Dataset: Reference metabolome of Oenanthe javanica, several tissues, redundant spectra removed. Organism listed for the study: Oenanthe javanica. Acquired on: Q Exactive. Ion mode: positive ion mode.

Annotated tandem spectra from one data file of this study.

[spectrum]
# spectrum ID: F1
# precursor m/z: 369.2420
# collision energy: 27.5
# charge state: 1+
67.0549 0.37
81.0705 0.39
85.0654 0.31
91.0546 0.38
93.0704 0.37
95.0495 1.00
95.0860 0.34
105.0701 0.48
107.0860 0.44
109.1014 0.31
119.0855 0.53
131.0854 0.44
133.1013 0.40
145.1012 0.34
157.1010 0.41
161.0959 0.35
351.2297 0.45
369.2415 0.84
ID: Fragment formulas: 119.0855 C9H11+, 105.0701 C8H9+, 95.0495 C6H7O+. Composition C24H33O3+; not identified further. (p = 0.99)

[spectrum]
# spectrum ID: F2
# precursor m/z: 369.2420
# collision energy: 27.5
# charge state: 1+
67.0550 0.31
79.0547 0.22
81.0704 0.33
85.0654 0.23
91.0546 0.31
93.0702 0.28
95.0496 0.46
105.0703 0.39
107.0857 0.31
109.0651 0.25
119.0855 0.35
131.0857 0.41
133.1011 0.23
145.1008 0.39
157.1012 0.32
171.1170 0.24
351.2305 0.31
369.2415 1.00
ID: Peaks explained: 145.1008 C11H13+, 131.0857 C10H11+, 95.0496 C6H7O+. Composition C24H33O3+; not identified further. (p = 0.99)

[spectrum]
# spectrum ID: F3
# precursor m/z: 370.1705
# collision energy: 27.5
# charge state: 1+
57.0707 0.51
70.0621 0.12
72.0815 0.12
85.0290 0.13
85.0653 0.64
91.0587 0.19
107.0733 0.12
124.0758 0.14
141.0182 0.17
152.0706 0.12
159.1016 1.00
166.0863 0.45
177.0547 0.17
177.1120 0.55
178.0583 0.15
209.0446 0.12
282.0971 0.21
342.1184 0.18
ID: Fragments: 282.0971 C13H16NO6+, 177.1120 C8H17O4+, 166.0863 C9H12NO2+, 159.1016 C8H15O3+, 85.0653 C5H9O+, 57.0707 C4H9+. Composition C14H28NO10+; not identified further. (p = 1.00)

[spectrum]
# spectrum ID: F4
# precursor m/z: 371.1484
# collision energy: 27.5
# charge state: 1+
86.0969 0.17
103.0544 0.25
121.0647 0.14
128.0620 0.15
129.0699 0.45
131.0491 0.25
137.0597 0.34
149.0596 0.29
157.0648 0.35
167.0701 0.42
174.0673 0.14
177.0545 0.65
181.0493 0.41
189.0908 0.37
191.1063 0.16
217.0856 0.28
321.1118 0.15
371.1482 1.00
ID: Peaks explained: 177.0545 C10H9O3+, 167.0701 C9H11O3+, 129.0699 C10H9+. Formula only (level 4): ion C21H23O6+; adduct uncertain.

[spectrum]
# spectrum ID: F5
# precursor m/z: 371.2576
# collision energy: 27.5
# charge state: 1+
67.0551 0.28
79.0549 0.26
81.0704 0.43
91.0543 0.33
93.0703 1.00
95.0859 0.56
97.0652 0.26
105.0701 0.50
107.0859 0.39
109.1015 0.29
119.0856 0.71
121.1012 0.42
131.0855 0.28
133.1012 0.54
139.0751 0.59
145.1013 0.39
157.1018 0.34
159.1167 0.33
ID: Main product ions: 119.0856 C9H11+, 93.0703 C7H9+. Composition C24H35O3+; not identified further. (p = 0.99)

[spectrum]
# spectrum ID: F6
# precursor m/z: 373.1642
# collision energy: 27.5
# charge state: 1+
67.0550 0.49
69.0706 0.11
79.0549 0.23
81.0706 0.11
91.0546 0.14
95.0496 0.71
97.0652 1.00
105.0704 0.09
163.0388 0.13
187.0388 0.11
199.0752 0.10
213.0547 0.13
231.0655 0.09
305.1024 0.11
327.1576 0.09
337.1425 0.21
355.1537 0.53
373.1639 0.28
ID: Fragment formulas: 355.1537 C21H23O5+, 97.0652 C6H9O+, 95.0496 C6H7O+. Composition C21H25O6+; not identified further. (p = 1.00)

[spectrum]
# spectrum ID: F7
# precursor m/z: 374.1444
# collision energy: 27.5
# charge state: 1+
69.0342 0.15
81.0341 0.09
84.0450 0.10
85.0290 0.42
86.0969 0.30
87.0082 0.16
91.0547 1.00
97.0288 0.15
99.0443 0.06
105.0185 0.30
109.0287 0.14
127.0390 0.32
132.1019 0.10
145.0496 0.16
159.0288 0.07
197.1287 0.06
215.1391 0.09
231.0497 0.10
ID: Assigned ions: 127.0390 C6H7O3+, 91.0547 C7H7+, 85.0290 C4H5O2+. Composition C16H24NO9+; not identified further. (p = 1.00)

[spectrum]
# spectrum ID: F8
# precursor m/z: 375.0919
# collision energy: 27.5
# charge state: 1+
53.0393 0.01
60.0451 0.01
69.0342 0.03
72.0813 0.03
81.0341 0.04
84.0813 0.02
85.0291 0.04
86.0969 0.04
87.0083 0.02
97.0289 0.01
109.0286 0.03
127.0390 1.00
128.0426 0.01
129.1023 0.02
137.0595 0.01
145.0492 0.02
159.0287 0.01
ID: Main product ions: 127.0390 C6H7O3+, 85.0291 C4H5O2+. Likely formula C15H18O11 ([M+H]+, ion C15H19O11+). (p = 0.99).
Candidates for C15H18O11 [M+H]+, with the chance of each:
- Cc1occc(=O)c1OC1OC(COC(=O)CC(=O)O)C(O)C(O)C1O (in silico) (0.20)
- something else (0.80)

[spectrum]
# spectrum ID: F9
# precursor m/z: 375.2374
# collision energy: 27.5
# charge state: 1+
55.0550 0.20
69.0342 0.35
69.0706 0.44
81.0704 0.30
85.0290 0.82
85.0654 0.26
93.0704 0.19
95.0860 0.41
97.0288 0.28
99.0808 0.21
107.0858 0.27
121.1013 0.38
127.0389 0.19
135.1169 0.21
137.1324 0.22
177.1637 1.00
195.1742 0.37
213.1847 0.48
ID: Assigned ions: 213.1847 C13H25O2+, 177.1637 C13H21+, 121.1013 C9H13+, 95.0860 C7H11+, 85.0290 C4H5O2+, 69.0706 C5H9+. Composition C19H35O7+; not identified further. (p = 1.00)

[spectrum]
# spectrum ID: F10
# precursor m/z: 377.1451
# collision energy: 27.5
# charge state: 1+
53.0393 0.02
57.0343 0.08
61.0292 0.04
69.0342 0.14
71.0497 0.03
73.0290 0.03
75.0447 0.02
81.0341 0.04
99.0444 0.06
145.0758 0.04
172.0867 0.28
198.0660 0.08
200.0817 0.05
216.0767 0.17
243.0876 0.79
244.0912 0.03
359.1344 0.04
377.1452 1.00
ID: Main product ions: 216.0767 C11H10N3O2+, 172.0867 C10H10N3+, 69.0342 C4H5O+. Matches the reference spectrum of Riboflavin. Formula C17H20N4O6, ion [M+H]+, structure Cc1cc2nc3c(=O)[nH]c(=O)nc-3n(CC(O)C(O)C(O)CO)c2cc1C.

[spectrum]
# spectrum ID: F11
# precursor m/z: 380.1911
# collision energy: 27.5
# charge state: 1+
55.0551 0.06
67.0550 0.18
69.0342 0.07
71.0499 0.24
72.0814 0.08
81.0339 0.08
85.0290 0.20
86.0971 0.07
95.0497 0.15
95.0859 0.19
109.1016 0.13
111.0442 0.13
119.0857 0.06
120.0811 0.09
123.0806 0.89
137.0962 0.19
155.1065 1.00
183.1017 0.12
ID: Assigned ions: 155.1065 C9H15O2+, 137.0962 C9H13O+, 123.0806 C8H11O+, 95.0859 C7H11+, 85.0290 C4H5O2+, 71.0499 C4H7O+. Likely formula C16H26O9 ([M+NH4]+, ion C16H30NO9+). (p = 0.98)

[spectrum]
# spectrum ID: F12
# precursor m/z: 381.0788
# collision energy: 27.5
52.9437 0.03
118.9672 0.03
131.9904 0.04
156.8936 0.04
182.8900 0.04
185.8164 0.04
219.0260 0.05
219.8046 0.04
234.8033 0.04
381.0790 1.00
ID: No annotation.

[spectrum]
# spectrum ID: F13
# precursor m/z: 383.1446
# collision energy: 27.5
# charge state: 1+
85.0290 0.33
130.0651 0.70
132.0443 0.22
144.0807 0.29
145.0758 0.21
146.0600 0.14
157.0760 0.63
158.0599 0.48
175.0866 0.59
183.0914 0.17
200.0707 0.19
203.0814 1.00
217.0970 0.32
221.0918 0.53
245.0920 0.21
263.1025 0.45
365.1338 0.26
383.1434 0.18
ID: Fragments: 221.0918 C11H13N2O3+, 203.0814 C11H11N2O2+, 175.0866 C10H11N2O+, 158.0599 C10H8NO+, 157.0760 C10H9N2+, 130.0651 C9H8N+. Likely formula C17H22N2O8 ([M+H]+, ion C17H23N2O8+). (p = 0.93)

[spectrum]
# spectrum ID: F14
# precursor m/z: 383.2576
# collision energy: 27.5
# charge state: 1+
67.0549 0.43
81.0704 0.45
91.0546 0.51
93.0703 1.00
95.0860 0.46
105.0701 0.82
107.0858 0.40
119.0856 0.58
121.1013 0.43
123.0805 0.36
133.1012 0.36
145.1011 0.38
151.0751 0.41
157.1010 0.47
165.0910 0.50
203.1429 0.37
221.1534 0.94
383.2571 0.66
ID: Fragment formulas: 221.1534 C14H21O2+, 93.0703 C7H9+. Likely formula C25H34O3 ([M+H]+, ion C25H35O3+). Class: Prenol lipids. (p = 0.74).
Candidates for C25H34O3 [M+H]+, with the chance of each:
- 5,6-epoxy-3-hydroxy-5,6-dihydro-12'-apo-beta-caroten-12'-al, CC(C=O)=CC=CC=C(C)C=CC=C(C)C=CC12OC1(C)CC(O)CC2(C)C (0.25)
- CC(C=O)=CC=CC=C(C)C=CC=C(C)C=C=C1C(C)(C)CC(O)CC1(C)O (0.04)
- CC(C=CC=C(C)C=CC1=C(C)C(=O)C(O)CC1(C)C)=CC=CC=C(C)CO (in silico) (0.03)
- something else (0.68)

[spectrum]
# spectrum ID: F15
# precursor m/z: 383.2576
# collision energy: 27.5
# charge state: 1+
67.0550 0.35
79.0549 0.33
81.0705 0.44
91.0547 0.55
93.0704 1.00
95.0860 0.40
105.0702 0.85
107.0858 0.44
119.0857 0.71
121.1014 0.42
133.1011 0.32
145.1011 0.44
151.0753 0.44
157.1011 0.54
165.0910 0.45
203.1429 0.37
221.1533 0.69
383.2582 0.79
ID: Peaks explained: 221.1533 C14H21O2+, 119.0857 C9H11+, 105.0702 C8H9+, 93.0704 C7H9+. Likely formula C25H34O3 ([M+H]+, ion C25H35O3+). (p = 0.74).
Candidates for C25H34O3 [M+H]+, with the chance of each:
- 5,6-epoxy-3-hydroxy-5,6-dihydro-12'-apo-beta-caroten-12'-al, CC(C=O)=CC=CC=C(C)C=CC=C(C)C=CC12OC1(C)CC(O)CC2(C)C (0.25)
- CC(C=O)=CC=CC=C(C)C=CC=C(C)C=C=C1C(C)(C)CC(O)CC1(C)O (0.04)
- CC(C=CC=C(C)C=CC1=C(C)C(=O)C(O)CC1(C)C)=CC=CC=C(C)CO (in silico) (0.03)
- something else (0.68)

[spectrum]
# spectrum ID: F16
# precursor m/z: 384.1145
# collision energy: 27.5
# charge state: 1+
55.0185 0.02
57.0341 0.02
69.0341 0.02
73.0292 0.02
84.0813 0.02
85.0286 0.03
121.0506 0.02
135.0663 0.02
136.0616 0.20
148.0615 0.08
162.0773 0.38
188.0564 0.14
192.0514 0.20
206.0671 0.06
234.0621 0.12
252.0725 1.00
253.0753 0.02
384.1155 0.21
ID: Peaks explained: 85.0286 C4H5O2+, 73.0292 C3H5O2+. [M+H]+, C14H17N5O8, C(=O)(O)C(CC(=O)O)Nc1ncnc2c1ncn2C1OC(CO)C(O)C1O, S-N6-succinyladenosine [level 2]

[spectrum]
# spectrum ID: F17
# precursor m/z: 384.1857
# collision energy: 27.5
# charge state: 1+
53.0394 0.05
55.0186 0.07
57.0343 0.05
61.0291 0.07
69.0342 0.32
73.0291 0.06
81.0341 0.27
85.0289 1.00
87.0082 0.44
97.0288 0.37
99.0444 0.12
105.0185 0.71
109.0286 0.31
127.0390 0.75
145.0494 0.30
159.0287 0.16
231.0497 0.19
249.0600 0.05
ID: Peaks explained: 127.0390 C6H7O3+, 105.0185 C3H5O4+, 97.0288 C5H5O2+, 87.0082 C3H3O3+, 85.0289 C4H5O2+, 69.0342 C4H5O+. Likely formula C15H26O10 ([M+NH4]+, ion C15H30NO10+). (p = 0.99).
Candidates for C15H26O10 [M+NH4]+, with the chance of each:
- CCCCOCCOC1OC(COC(=O)CC(=O)O)C(O)C(O)C1O (in silico) (0.19)
- something else (0.81)

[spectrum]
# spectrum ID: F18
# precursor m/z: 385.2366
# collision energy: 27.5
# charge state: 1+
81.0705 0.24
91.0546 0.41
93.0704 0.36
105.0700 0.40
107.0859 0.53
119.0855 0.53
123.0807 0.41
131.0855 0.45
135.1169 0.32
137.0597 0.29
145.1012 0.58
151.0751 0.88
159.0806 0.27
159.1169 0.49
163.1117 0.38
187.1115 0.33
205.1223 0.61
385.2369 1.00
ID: Fragment formulas: 205.1223 C13H17O2+, 159.1169 C12H15+, 151.0751 C9H11O2+, 145.1012 C11H13+, 119.0855 C9H11+, 107.0859 C8H11+. Composition C24H33O4+; not identified further. (p = 1.00)

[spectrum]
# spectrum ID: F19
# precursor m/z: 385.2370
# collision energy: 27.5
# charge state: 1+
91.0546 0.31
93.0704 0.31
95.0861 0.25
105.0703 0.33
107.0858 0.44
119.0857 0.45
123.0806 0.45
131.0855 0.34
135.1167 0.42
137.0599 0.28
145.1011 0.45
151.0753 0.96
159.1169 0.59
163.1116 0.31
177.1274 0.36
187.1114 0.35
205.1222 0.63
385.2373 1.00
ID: Peaks explained: 205.1222 C13H17O2+, 159.1169 C12H15+, 151.0753 C9H11O2+. The ion is best explained as C24H33O4+.

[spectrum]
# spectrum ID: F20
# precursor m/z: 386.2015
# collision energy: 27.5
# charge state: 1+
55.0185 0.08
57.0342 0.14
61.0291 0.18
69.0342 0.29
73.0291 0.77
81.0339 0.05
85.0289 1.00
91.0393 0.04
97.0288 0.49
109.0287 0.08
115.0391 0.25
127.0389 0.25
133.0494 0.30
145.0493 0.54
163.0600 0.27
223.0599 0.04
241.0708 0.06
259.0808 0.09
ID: Assigned ions: 85.0289 C4H5O2+, 73.0291 C3H5O2+. Likely formula C15H28O10 ([M+NH4]+, ion C15H32NO10+). (p = 0.99)

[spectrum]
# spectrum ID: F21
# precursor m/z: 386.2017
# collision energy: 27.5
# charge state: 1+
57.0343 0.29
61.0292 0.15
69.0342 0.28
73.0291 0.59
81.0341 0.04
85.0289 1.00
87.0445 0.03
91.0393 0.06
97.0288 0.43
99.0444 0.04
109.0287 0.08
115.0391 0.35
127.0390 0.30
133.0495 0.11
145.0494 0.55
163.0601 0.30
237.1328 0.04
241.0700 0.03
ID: Fragments: 85.0289 C4H5O2+, 73.0291 C3H5O2+. Likely formula C15H28O10 ([M+NH4]+, ion C15H32NO10+). (p = 0.99)

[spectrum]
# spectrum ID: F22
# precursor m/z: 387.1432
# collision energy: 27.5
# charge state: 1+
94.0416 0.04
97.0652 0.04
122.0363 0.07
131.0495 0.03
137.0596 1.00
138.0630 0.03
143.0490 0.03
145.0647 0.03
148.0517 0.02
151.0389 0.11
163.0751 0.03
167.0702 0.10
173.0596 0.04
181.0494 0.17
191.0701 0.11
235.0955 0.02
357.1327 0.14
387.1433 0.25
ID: Composition C21H23O7+; not identified further. (p = 1.00)

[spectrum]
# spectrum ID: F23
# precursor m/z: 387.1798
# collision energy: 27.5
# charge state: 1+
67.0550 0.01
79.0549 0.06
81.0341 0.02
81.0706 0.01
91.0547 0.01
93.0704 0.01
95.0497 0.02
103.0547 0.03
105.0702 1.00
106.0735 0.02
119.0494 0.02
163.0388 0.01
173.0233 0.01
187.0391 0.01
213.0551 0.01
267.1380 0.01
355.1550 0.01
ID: Fragments: 105.0702 C8H9+, 79.0549 C6H7+. Composition C22H27O6+; not identified further. (p = 0.99)

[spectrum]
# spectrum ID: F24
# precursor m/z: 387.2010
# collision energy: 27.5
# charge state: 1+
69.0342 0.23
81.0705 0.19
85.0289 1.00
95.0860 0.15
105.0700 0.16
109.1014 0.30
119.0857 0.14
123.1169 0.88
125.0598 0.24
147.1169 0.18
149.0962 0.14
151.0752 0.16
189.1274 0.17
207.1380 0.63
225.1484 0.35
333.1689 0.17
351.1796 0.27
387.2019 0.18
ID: Assigned ions: 351.1796 C19H27O6+, 225.1484 C13H21O3+, 207.1380 C13H19O2+, 123.1169 C9H15+, 109.1014 C8H13+, 85.0289 C4H5O2+. Composition C19H31O8+; not identified further. (p = 1.00)

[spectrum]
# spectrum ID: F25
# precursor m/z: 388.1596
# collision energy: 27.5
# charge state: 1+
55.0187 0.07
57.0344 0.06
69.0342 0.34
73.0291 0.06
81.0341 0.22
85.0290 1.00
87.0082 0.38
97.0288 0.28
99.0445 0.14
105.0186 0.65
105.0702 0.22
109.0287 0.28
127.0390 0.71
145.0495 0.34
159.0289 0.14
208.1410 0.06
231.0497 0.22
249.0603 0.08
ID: Likely formula C17H22O9 ([M+NH4]+, ion C17H26NO9+). Class: Organooxygen compounds. (p = 0.99).
Candidates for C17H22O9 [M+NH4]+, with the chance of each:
- O=C(O)CC(=O)OCC1OC(OCCc2ccccc2)C(O)C(O)C1O (in silico) (0.15)
- something else (0.85)

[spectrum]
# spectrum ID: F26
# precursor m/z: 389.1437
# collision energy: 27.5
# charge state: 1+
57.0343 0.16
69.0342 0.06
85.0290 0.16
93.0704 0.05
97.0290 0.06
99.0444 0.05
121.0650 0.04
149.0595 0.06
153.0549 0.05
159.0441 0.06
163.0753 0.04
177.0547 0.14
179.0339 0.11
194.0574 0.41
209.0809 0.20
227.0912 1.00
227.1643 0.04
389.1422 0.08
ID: Fragments: 227.0912 C11H15O5+, 209.0809 C11H13O4+. Likely formula C17H24O10 ([M+H]+, ion C17H25O10+). (p = 0.98)

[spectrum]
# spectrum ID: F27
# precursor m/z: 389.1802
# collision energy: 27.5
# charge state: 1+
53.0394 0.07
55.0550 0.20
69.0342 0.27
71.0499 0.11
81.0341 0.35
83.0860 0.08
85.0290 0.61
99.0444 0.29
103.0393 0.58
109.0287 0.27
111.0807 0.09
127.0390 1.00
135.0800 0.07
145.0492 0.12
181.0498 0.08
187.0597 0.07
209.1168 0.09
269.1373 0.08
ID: Composition C18H29O9+; not identified further. (p = 0.98)

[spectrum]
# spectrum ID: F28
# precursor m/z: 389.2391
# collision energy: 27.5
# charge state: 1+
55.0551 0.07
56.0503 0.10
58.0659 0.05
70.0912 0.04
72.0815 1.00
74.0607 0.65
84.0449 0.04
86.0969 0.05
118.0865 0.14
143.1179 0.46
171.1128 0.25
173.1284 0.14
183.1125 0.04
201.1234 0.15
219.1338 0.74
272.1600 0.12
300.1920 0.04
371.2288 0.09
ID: Fragments: 219.1338 C9H19N2O4+, 201.1234 C9H17N2O3+, 171.1128 C8H15N2O2+, 143.1179 C7H15N2O+, 74.0607 C3H8NO+, 72.0815 C4H10N+. Likely formula C17H32N4O6 ([M+H]+, ion C17H33N4O6+). (p = 0.97)

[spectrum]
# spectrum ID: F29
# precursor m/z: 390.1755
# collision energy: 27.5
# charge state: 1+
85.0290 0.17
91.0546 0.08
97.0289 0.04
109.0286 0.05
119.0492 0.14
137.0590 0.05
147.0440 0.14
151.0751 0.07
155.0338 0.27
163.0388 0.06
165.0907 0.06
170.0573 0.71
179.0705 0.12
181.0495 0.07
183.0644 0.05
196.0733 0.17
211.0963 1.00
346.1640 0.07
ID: Main product ions: 211.0963 C11H15O4+, 155.0338 C7H7O4+, 85.0290 C4H5O2+. Likely formula C17H24O9 ([M+NH4]+, ion C17H28NO9+). Class: Organooxygen compounds. (p = 0.99)
